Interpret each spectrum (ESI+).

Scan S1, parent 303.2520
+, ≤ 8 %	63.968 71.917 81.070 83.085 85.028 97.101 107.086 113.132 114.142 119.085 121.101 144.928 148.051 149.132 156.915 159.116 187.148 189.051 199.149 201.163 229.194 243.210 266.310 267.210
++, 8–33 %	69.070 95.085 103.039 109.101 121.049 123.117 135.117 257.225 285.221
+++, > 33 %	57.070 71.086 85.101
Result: Likely formula C17H34O4 ([M+H]+, ion C17H35O4+). RT = 1236 s.
Peak assignments: 201.163 C15H21+; 187.148 C14H19+; 159.116 C12H15+; 149.132 C11H17+; 135.117 C10H15+; 123.117 C9H15+; 121.101 C9H13+; 121.049 C4H9O4+; 119.085 C9H11+; 113.132 C8H17+; 109.101 C8H13+; 107.086 C8H11+; 103.039 C4H7O3+; 97.101 C7H13+; 95.085 C7H11+; 85.101 C6H13+; 85.028 C4H5O2+; 83.085 C6H11+; 81.070 C6H9+; 71.086 C5H11+; 69.070 C5H9+; 57.070 C4H9+

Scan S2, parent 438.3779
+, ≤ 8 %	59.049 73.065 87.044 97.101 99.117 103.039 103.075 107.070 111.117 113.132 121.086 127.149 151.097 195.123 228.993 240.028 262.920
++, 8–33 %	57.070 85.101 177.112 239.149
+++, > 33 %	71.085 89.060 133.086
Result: Likely formula C23H48O6 ([M+NH4]+, ion C23H52NO6+). RT = 1240 s.
Ranked candidates for C23H48O6 [M+NH4]+: 2-[2-[2-[2-(2-tridecoxyethoxy)ethoxy]ethoxy]ethoxy]ethanol, CCCCCCCCCCCCCOCCOCCOCCOCCOCCO, p=30%; not listed, p=70%
Peak assignments: 239.149 C10H23O6+; 195.123 C8H19O5+; 151.097 C6H15O4+; 113.132 C8H17+; 103.075 C5H11O2+; 103.039 C4H7O3+; 99.117 C7H15+; 85.101 C6H13+; 71.085 C5H11+; 57.070 C4H9+

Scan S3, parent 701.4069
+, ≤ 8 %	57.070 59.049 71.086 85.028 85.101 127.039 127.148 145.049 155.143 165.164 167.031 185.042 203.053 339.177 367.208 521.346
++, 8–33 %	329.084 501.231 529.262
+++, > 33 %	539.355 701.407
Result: Likely formula C34H62O13 ([M+Na]+, ion C34H62NaO13+). RT = 1246 s.
Peak assignments: 701.407 C34H62NaO13+ (precursor); 539.355 C28H52NaO8+; 529.262 C24H42NaO11+; 521.346 C28H50NaO7+; 501.231 C22H38NaO11+; 367.208 C18H32NaO6+; 339.177 C16H28NaO6+; 329.084 C12H18NaO9+; 203.053 C6H12NaO6+; 127.039 C6H7O3+; 85.101 C6H13+; 85.028 C4H5O2+; 71.086 C5H11+; 57.070 C4H9+

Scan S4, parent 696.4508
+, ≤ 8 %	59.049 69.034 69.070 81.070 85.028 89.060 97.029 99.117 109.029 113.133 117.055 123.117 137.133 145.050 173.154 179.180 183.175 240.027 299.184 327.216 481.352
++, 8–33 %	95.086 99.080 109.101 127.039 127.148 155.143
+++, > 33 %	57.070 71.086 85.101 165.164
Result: Likely formula C34H62O13 ([M+NH4]+, ion C34H66NO13+). Another ion of the same compound would help confirm this. RT = 1247 s.
Peak assignments: 327.216 C18H31O5+; 299.184 C16H27O5+; 165.164 C12H21+; 155.143 C10H19O+; 137.133 C10H17+; 127.148 C9H19+; 127.039 C6H7O3+; 123.117 C9H15+; 109.101 C8H13+; 99.080 C6H11O+; 97.029 C5H5O2+; 95.086 C7H11+; 85.101 C6H13+; 81.070 C6H9+; 71.086 C5H11+; 69.034 C4H5O+; 59.049 C3H7O+; 57.070 C4H9+

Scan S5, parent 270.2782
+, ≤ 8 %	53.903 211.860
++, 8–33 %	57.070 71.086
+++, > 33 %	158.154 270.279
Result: Likely formula C17H35NO ([M+H]+, ion C17H36NO+). RT = 1252 s.
Ranked candidates for C17H35NO [M+H]+: N,N-bis(2-ethylhexyl)formamide, CCCCC(CC)CN(C=O)CC(CC)CCCC, p=28%; N,N-dioctylformamide, CCCCCCCCN(C=O)CCCCCCCC, p=6%; N-octylnonanamide, CCCCCCCCNC(=O)CCCCCCCC, p=4%; not listed, p=62%
Peak assignments: 270.279 C17H36NO+ (precursor); 158.154 C9H20NO+; 71.086 C5H11+; 57.070 C4H9+

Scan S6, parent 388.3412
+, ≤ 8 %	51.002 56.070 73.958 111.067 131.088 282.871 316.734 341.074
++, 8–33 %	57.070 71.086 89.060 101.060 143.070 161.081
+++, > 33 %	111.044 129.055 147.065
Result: [M+NH4]+ of C22H42O4: Di(2-ethylhexyl) adipate, CCCCC(CC)COC(=O)CCCCC(=O)OCC(CC)CCCC. RT = 1338 s.
Ranked candidates for C22H42O4 [M+NH4]+: Di(2-ethylhexyl) adipate, CCCCC(CC)COC(=O)CCCCC(=O)OCC(CC)CCCC, p=91%; not listed, p=9%
Peak assignments: 161.081 C7H13O4+; 147.065 C6H11O4+; 143.070 C7H11O3+; 129.055 C6H9O3+; 111.044 C6H7O2+; 101.060 C5H9O2+; 71.086 C5H11+; 57.070 C4H9+ (*CCCC)

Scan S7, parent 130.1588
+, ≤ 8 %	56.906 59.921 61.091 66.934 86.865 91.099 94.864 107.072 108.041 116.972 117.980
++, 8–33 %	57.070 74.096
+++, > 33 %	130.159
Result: Ion formula C8H20N+; adduct and structure open. RT = 1375 s.
Peak assignments: 130.159 C8H20N+ (precursor); 74.096 C4H12N+ (C4H8 lost); 57.070 C4H9+ (C4H11N lost)

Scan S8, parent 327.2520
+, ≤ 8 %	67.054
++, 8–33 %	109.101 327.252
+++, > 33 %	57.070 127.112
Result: Ion formula C19H35O4+; adduct and structure open. Possibly formed in the source. RT = 1397 s.
Peak assignments: 327.252 C19H35O4+ (precursor); 127.112 C8H15O+; 109.101 C8H13+; 67.054 C5H7+; 57.070 C4H9+

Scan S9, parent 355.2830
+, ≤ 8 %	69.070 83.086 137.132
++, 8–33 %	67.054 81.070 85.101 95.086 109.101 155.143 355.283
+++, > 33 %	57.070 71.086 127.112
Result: Ion formula C21H39O4+; adduct and structure open. Possibly formed in the source. RT = 1472 s.
Peak assignments: 355.283 C21H39O4+ (precursor); 155.143 C10H19O+; 137.132 C10H17+; 127.112 C8H15O+; 109.101 C8H13+; 95.086 C7H11+; 85.101 C6H13+; 81.070 C6H9+; 71.086 C5H11+; 67.054 C5H7+; 57.070 C4H9+

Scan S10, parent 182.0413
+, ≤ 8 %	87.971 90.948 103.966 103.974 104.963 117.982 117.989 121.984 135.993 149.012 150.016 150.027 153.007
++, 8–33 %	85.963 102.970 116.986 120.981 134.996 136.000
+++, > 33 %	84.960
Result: No annotation. RT = 1490 s

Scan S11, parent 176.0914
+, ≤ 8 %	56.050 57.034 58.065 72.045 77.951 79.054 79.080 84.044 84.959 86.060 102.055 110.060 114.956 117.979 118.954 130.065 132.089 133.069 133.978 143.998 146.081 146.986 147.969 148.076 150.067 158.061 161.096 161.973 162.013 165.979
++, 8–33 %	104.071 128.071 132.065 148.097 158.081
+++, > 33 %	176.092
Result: Likely formula C7H13NO4 ([M+H]+, ion C7H14NO4+). RT = 1658 s.
Ranked candidates for C7H13NO4 [M+H]+: O=C1OCCC1NC(CO)CO (in silico), p=9%; 4-(2,3-dihydroxypropyl)morpholin-3-one, O=C1COCCN1CC(O)CO, p=4%; O=CCCN(C=O)C(CO)CO (in silico), p=3%; not listed, p=84%
Peak assignments: 176.092 C7H14NO4+ (precursor); 158.081 C7H12NO3+ (H2O lost); 148.097 C6H14NO3+ (CO lost); 146.081 C6H12NO3+ (CH2O lost); 132.065 C5H10NO3+ (C2H4O lost); 128.071 C6H10NO2+ (CH4O2 lost); 110.060 C6H8NO+ (CH6O3 lost); 104.071 C4H10NO2+ (C3H4O2 lost); 102.055 C4H8NO2+ (C3H6O2 lost); 86.060 C4H8NO+ (C3H6O3 lost); 84.044 C4H6NO+ (C3H8O3 lost); 79.054 C6H7+ (CH7NO4 lost); 72.045 C3H6NO+; 58.065 C3H8N+; 57.034 C3H5O+; 56.050 C3H6N+

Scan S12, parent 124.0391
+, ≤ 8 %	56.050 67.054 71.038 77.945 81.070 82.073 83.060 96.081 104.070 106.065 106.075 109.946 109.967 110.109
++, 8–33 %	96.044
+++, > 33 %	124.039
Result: Likely formula C6H5NO2 ([M+H]+, ion C6H6NO2+). RT = 1687 s.
Ranked candidates: Isonicotinic acid, O=C(O)c1ccncc1 as [M+H]+, p=4%; nicotinic acid, O=C(O)c1cccnc1 as [M+H]+, p=4%; 2-hydroxy-1-methylpyrrole-3-carboxylic acid, Cn1ccc(C(=O)O)c1O as [M+H-H2O]+, p=4%; 6-methylpyridine-2,3-dione, CC1=NC(=O)C(=O)C=C1 as [M+H]+, p=4%; not listed, p=84%
Peak assignments: 124.039 C6H6NO2+ (precursor); 96.044 C5H6NO+ (CO lost)

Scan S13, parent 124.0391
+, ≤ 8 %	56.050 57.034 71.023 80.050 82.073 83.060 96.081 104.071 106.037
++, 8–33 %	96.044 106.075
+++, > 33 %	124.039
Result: Likely formula C6H5NO2 ([M+H]+, ion C6H6NO2+). RT = 1743 s.
Ranked candidates: Isonicotinic acid, O=C(O)c1ccncc1 as [M+H]+, p=4%; nicotinic acid, O=C(O)c1cccnc1 as [M+H]+, p=4%; 2-hydroxy-1-methylpyrrole-3-carboxylic acid, Cn1ccc(C(=O)O)c1O as [M+H-H2O]+, p=4%; 6-methylpyridine-2,3-dione, CC1=NC(=O)C(=O)C=C1 as [M+H]+, p=4%; not listed, p=84%
Peak assignments: 124.039 C6H6NO2+ (precursor); 96.044 C5H6NO+ (CO lost); 80.050 C5H6N+ (CO2 lost); 57.034 C3H5O+ (C3HNO lost)

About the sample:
Acquired on: Q Exactive HF
Setting: river, Luxembourg monitoring
Method: LC-HRMS Q Exactive HF, positive mode
Material: river surface water
Extract: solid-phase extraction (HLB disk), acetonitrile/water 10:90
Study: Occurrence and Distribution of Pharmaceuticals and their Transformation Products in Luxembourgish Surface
